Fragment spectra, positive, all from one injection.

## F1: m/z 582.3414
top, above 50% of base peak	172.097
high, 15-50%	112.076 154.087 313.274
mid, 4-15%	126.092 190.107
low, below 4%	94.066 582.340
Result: The ion is C27H53NO10P+. Class: Glycerophospholipids. RT = 5.9 min.
Peaks: 112.076 C6H10NO+; 126.092 C7H12NO+; 154.087 C8H12NO2+; 172.097 C8H14NO3+; 313.274 C19H37O3+; 582.340 C27H53NO10P+ precursor

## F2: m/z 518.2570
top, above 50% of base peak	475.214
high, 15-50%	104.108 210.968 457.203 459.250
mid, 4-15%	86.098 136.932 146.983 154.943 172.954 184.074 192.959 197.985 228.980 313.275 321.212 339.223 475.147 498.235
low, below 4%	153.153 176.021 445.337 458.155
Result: Unassigned. RT = 5.9 min

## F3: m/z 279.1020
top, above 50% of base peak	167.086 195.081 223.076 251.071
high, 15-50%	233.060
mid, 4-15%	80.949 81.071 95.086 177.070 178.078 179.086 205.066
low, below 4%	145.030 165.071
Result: The ion is C18H15O3+. RT = 6.1 min.
Peaks: 81.071 C6H9+; 167.086 C13H11+; 177.070 C14H9+; 179.086 C14H11+; 195.081 C14H11O+ (C4H4O2 lost); 205.066 C15H9O+ (C3H6O2 lost); 223.076 C15H11O2+ (C3H4O lost); 233.060 C16H9O2+ (C2H6O lost); 251.071 C16H11O3+ (C2H4 lost)

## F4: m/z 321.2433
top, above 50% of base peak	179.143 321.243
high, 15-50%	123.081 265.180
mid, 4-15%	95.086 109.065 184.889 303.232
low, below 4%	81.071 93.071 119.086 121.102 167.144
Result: The ion is C20H33O3+. RT = 6.2 min.
Peaks: 95.086 C7H11+; 109.065 C7H9O+; 123.081 C8H11O+; 179.143 C12H19O+; 265.180 C16H25O3+ (C4H8 lost); 321.243 C20H33O3+ precursor

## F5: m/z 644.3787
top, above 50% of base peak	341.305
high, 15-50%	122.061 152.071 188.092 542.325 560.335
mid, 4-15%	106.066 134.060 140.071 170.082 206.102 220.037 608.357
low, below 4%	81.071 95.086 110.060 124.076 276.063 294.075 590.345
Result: C29H59NO12P+; most likely C29H58NO12P as [M+H]+. No structure assigned. Class: Glycerophospholipids. RT = 6.2 min.
Peaks: 106.066 C7H8N+; 122.061 C7H8NO+; 134.060 C8H8NO+; 140.071 C7H10NO2+; 152.071 C8H10NO2+; 170.082 C8H12NO3+; 188.092 C8H14NO4+; 206.102 C8H16NO5+; 220.037 C7H11NO5P+; 341.305 C21H41O3+; 542.325 C28H49NO7P+; 608.357 C29H55NO10P+ (2 H2O lost)
Structure candidates for C29H58NO12P [M+H]+, most likely first: 19% CCCCCCCCCCCCCCCCCC(=O)OCC(O)COP(=O)(O)OCCNCC1(O)OCC(O)C(O)C1O; 15% CCCCCCCCCCCCCCCCCC(=O)OC(CO)COP(=O)(O)OCCNCC1(O)OCC(O)C(O)C1O; 66% not listed

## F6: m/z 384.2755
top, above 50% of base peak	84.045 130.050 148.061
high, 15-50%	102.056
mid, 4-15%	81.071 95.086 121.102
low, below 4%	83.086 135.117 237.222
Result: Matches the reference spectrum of FA 16:1 amide of glutamic acid: C21H37NO5, ion [M+H]+. Belongs to N-acyl amide. RT = 6.3 min.
Peaks: 81.071 C6H9+; 83.086 C6H11+; 84.045 C4H6NO+; 95.086 C7H11+; 102.056 C4H8NO2+; 121.102 C9H13+; 130.050 C5H8NO3+; 135.117 C10H15+; 148.061 C5H10NO4+; 237.222 C16H29O+

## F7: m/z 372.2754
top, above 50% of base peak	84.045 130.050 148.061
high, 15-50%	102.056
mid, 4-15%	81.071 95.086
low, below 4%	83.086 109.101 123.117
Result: C20H38NO5+; most likely C20H37NO5 as [M+H]+. No structure assigned. Class: Carboxylic acids and derivatives. RT = 6.4 min.
Peaks: 81.071 C6H9+; 84.045 C4H6NO+; 95.086 C7H11+; 102.056 C4H8NO2+; 130.050 C5H8NO3+; 148.061 C5H10NO4+
Structure candidates for C20H37NO5 [M+H]+, most likely first: 10% 2-(pentadecanoylamino)pentanedioic acid, CCCCCCCCCCCCCCC(=O)NC(CCC(=O)O)C(=O)O (in silico); 90% not listed

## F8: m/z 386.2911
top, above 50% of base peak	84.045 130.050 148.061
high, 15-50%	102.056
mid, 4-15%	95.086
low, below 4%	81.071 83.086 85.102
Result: Level 2: C21H39NO5 | [M+H]+ | C(=O)(CCCCCCCCCCCCCCC)NC(CCC(=O)O)C(=O)O The spectrum does not place double bonds or branches. RT = 7.0 min.
Peaks: 81.071 C6H9+; 83.086 C6H11+; 84.045 C4H6NO+; 85.102 C6H13+; 95.086 C7H11+; 102.056 C4H8NO2+; 130.050 C5H8NO3+; 148.061 C5H10NO4+

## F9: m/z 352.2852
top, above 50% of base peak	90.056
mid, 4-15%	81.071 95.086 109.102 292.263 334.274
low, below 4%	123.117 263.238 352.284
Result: Tentative: FA 18:2 amide of alanine (C21H37NO3, [M+H]+). (N-acyl amide). RT = 7.1 min.
Peaks: 81.071 C6H9+; 90.056 C3H8NO2+; 95.086 C7H11+; 109.102 C8H13+; 123.117 C9H15+; 263.238 C18H31O+ (C3H7NO2 lost); 352.284 C21H38NO3+ precursor

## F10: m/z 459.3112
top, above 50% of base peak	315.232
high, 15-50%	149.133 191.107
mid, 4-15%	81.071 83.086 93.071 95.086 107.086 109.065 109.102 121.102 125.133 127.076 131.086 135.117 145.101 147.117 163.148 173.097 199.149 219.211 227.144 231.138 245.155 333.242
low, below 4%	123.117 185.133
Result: The ion is C28H43O5+. Class: Prenol lipids. RT = 8.3 min.
Peaks: 81.071 C6H9+; 83.086 C6H11+; 93.071 C7H9+; 95.086 C7H11+; 107.086 C8H11+; 109.065 C7H9O+; 109.102 C8H13+; 121.102 C9H13+; 125.133 C9H17+; 127.076 C7H11O2+; 131.086 C10H11+; 135.117 C10H15+; 145.101 C11H13+; 147.117 C11H15+; 149.133 C11H17+; 163.148 C12H19+; 173.097 C12H13O+; 191.107 C12H15O2+; 199.149 C15H19+; 219.211 C16H27+; 227.144 C16H19O+; 231.138 C15H19O2+; 245.155 C16H21O2+; 315.232 C21H31O2+

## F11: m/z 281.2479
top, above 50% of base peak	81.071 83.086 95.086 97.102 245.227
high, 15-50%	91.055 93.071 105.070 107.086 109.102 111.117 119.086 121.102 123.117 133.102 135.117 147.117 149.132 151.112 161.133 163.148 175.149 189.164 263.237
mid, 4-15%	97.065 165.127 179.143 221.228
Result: The ion is C18H33O2+. Class: Fatty Acyls. RT = 8.5 min.
Peaks: 81.071 C6H9+; 83.086 C6H11+; 91.055 C7H7+; 93.071 C7H9+; 95.086 C7H11+; 97.065 C6H9O+; 97.102 C7H13+; 105.070 C8H9+; 107.086 C8H11+; 109.102 C8H13+; 111.117 C8H15+; 119.086 C9H11+; 121.102 C9H13+; 123.117 C9H15+; 133.102 C10H13+; 135.117 C10H15+; 147.117 C11H15+; 149.132 C11H17+; 151.112 C10H15O+; 163.148 C12H19+; 165.127 C11H17O+; 179.143 C12H19O+; 221.228 C16H29+ (C2H4O2 lost); 245.227 C18H29+ (2 H2O lost); 263.237 C18H31O+ (H2O lost)

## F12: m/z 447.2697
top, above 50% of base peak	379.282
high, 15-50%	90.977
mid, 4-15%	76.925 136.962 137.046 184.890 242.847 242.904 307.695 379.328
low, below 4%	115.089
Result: Unknown. RT = 8.5 min

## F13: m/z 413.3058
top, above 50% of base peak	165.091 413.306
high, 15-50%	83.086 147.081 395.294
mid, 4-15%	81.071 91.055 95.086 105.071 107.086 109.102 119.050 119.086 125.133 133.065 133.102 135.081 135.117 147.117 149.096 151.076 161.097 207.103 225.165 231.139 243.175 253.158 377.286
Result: The ion is C27H41O3+. RT = 8.9 min.
Peaks: 81.071 C6H9+; 83.086 C6H11+; 91.055 C7H7+; 95.086 C7H11+; 105.071 C8H9+; 107.086 C8H11+; 109.102 C8H13+; 119.050 C8H7O+; 119.086 C9H11+; 125.133 C9H17+; 133.065 C9H9O+; 133.102 C10H13+; 135.081 C9H11O+; 135.117 C10H15+; 147.081 C10H11O+; 147.117 C11H15+; 149.096 C10H13O+; 151.076 C9H11O2+; 161.097 C11H13O+; 165.091 C10H13O2+; 207.103 C12H15O3+; 225.165 C17H21+; 231.139 C15H19O2+; 243.175 C17H23O+; 377.286 C27H37O+ (2 H2O lost); 413.306 C27H41O3+ precursor

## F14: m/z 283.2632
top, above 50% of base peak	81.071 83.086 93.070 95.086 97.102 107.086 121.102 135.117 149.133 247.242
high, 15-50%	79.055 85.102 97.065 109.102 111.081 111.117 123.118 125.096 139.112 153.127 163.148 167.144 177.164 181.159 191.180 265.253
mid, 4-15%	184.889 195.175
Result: The ion is C18H35O2+. RT = 9.3 min.
Peaks: 79.055 C6H7+; 81.071 C6H9+; 83.086 C6H11+; 85.102 C6H13+; 93.070 C7H9+; 95.086 C7H11+; 97.065 C6H9O+; 97.102 C7H13+; 107.086 C8H11+; 109.102 C8H13+; 111.081 C7H11O+; 111.117 C8H15+; 121.102 C9H13+; 123.118 C9H15+; 125.096 C8H13O+; 135.117 C10H15+; 139.112 C9H15O+; 149.133 C11H17+; 153.127 C10H17O+; 167.144 C11H19O+; 181.159 C12H21O+; 195.175 C13H23O+ (C5H12O lost); 265.253 C18H33O+ (H2O lost)

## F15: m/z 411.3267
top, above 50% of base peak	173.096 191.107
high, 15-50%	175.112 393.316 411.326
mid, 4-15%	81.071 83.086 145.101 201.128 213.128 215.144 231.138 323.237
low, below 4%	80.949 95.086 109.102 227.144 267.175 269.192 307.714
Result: The ion is C28H43O2+. Class: Steroids and steroid derivatives. RT = 9.4 min.
Peaks: 81.071 C6H9+; 83.086 C6H11+; 145.101 C11H13+; 173.096 C12H13O+; 175.112 C12H15O+; 191.107 C12H15O2+; 201.128 C14H17O+; 213.128 C15H17O+; 215.144 C15H19O+; 231.138 C15H19O2+; 393.316 C28H41O+ (H2O lost); 411.326 C28H43O2+ precursor

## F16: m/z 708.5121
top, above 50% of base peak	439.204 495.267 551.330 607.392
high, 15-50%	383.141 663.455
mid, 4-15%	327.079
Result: Unassigned. RT = 10.4 min

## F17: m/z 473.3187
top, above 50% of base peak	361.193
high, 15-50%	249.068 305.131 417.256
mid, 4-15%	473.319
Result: C29H46O3P+; most likely C29H45O3P as [M+H]+. No structure assigned. Class: Benzene and substituted derivatives. RT = 10.5 min.
Peaks: 249.068 C13H14O3P+; 305.131 C17H22O3P+; 361.193 C21H30O3P+; 417.256 C25H38O3P+ (C4H8 lost); 473.319 C29H46O3P+ precursor
Structure candidates for C29H45O3P [M+H]+, most likely first: 25% CC(C)(C)c1ccc(OP(C)(=O)Oc2ccc(C(C)(C)C)cc2C(C)(C)C)c(C(C)(C)C)c1; 14% bis(2,4-ditert-butylphenyl) methyl phosphite, COP(Oc1ccc(C(C)(C)C)cc1C(C)(C)C)Oc1ccc(C(C)(C)C)cc1C(C)(C)C; 11% Cc1cc(C(C)(C)C)c(OP(O)Oc2ccc(C(C)(C)C)cc2C(C)(C)C)c(C(C)(C)C)c1; 50% not listed

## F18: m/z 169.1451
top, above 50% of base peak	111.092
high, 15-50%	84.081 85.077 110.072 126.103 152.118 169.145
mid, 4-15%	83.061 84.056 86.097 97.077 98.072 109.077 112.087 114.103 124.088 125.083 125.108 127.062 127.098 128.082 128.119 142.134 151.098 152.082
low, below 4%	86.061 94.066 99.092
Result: The ion is C8H17N4+. RT = 10.7 min.
Peaks: 83.061 C4H7N2+ (C4H10N2 lost); 84.056 C3H6N3+ (C5H11N lost); 84.081 C5H10N+ (C3H7N3 lost); 85.077 C4H9N2+ (C4H8N2 lost); 86.097 C5H12N+ (C3H5N3 lost); 97.077 C5H9N2+ (C3H8N2 lost); 98.072 C4H8N3+ (C4H9N lost); 109.077 C6H9N2+ (C2H8N2 lost); 110.072 C5H8N3+ (C3H9N lost); 111.092 C6H11N2+ (C2H6N2 lost); 112.087 C5H10N3+ (C3H7N lost); 114.103 C5H12N3+ (C3H5N lost); 124.088 C6H10N3+ (C2H7N lost); 125.083 C5H9N4+ (C3H8 lost); 125.108 C7H13N2+ (CH4N2 lost); 126.103 C6H12N3+ (C2H5N lost); 127.098 C5H11N4+ (C3H6 lost); 128.119 C6H14N3+ (C2H3N lost); 142.134 C7H16N3+ (HCN lost); 152.118 C8H14N3+ (NH3 lost); 169.145 C8H17N4+ precursor

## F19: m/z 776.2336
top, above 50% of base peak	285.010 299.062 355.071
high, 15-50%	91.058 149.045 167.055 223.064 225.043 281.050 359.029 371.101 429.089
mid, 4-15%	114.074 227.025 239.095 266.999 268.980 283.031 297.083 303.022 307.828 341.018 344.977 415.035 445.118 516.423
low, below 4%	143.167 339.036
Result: No annotation. RT = 11.4 min

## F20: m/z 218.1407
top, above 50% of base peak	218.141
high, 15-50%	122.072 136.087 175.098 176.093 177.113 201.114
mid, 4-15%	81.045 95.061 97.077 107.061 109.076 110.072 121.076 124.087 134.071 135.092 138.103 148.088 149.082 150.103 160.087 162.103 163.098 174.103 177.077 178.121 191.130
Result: The ion is C11H16N5+. Another ion of the same compound would help confirm this. RT = 11.9 min.
Peaks: 81.045 C4H5N2+; 95.061 C5H7N2+; 97.077 C5H9N2+; 107.061 C6H7N2+; 109.076 C6H9N2+; 110.072 C5H8N3+; 121.076 C7H9N2+ (C4H7N3 lost); 122.072 C6H8N3+ (C5H8N2 lost); 124.087 C6H10N3+ (C5H6N2 lost); 134.071 C7H8N3+ (C4H8N2 lost); 135.092 C8H11N2+ (C3H5N3 lost); 136.087 C7H10N3+ (C4H6N2 lost); 138.103 C7H12N3+ (C4H4N2 lost); 148.088 C8H10N3+ (C3H6N2 lost); 149.082 C7H9N4+ (C4H7N lost); 150.103 C8H12N3+ (C3H4N2 lost); 160.087 C9H10N3+ (C2H6N2 lost); 162.103 C9H12N3+ (C2H4N2 lost); 163.098 C8H11N4+ (C3H5N lost); 174.103 C10H12N3+ (CH4N2 lost); 175.098 C9H11N4+ (C2H5N lost); 191.130 C10H15N4+ (HCN lost); 201.114 C11H13N4+ (NH3 lost); 218.141 C11H16N5+ precursor

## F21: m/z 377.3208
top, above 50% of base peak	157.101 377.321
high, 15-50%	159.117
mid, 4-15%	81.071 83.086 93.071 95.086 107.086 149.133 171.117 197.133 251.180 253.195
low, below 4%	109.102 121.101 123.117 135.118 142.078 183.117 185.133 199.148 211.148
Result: The ion is C28H41+. RT = 12.0 min.
Peaks: 81.071 C6H9+; 83.086 C6H11+; 93.071 C7H9+; 95.086 C7H11+; 107.086 C8H11+; 109.102 C8H13+; 121.101 C9H13+; 123.117 C9H15+; 135.118 C10H15+; 149.133 C11H17+; 157.101 C12H13+; 159.117 C12H15+; 171.117 C13H15+; 185.133 C14H17+; 197.133 C15H17+; 211.148 C16H19+; 253.195 C19H25+; 377.321 C28H41+ precursor
Structure candidates for C28H44O2 [M+H-2H2O]+, most likely first: 6% CC1=C(C=CC2=CCCC3(C)C2CCC3C(C)C=CC(C)C(C)C)CC(O)CC1O; 5% CC(C)C(C)C=CC(C)C1CCC2C3=C(CCC21C)C1(C)CCC(O)CC1(O)C=C3 (in silico); 89% not listed

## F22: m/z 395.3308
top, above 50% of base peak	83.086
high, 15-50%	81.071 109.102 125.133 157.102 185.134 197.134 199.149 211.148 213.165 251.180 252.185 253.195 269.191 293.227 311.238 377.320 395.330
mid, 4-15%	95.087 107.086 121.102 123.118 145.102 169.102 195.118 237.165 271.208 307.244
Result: The ion is C28H43O+. Class: Steroids and steroid derivatives. RT = 12.0 min.
Peaks: 81.071 C6H9+; 83.086 C6H11+; 95.087 C7H11+; 107.086 C8H11+; 109.102 C8H13+; 121.102 C9H13+; 123.118 C9H15+; 125.133 C9H17+; 145.102 C11H13+; 157.102 C12H13+; 169.102 C13H13+; 185.134 C14H17+; 195.118 C15H15+; 197.134 C15H17+; 199.149 C15H19+; 211.148 C16H19+; 213.165 C16H21+; 237.165 C18H21+; 251.180 C19H23+; 253.195 C19H25+; 269.191 C19H25O+; 293.227 C22H29+; 307.244 C23H31+ (C5H12O lost); 311.238 C22H31O+ (C6H12 lost); 395.330 C28H43O+ precursor
Structure candidates for C28H42O [M+H]+, most likely first: 12% CC(C)C(C)C=CC(C)C1CC=C2C3=C(CCC21C)C1(C)CCC(O)CC1=CC3; 88% not listed

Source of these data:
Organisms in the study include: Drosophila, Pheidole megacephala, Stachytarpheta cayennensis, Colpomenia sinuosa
Mass spectrometer: Q Exactive
Extract: methanol-water (4:1)
Method: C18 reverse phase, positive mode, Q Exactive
Material: insect
Latitude and longitude as deposited: 21.62 N, 158.02 W
Study: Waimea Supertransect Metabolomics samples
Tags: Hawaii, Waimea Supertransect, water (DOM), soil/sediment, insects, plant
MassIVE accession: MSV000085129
